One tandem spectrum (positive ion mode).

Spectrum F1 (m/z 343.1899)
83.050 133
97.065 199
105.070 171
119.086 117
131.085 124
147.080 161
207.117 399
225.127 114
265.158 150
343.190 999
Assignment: Likely formula C21H26O4 ([M+H]+, ion C21H27O4+). (p = 0.84). Energy setting: 27.5.
Assigned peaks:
343.190 C21H27O4+ (precursor)
265.158 C19H21O+ (loss of C2H6O3)
225.127 C16H17O+
207.117 C16H15+
147.080 C10H11O+
131.085 C10H11+
119.086 C9H11+
105.070 C8H9+
97.065 C6H9O+
83.050 C5H7O+
Possible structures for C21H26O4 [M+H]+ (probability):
CC12CCC(=O)C=C1C=CC1C2CCC2(C=O)C(C(=O)CO)CCC12, p=0.05
CC(=O)C12OC1CC1C3CCC4=CC(=O)CCC4(C)C34OC4CC12C, p=0.04
CC(=O)C12OC1CC1C3C=CC4=CC(=O)CCC4(C)C3CC(O)C12C, p=0.03
other, p=0.88

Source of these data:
Source given for the study: Crataegus pinnatifida
Acquired on: Q Exactive
Dataset: Reference metabolome of Crataegus pinnatifida, several tissues, redundant spectra removed
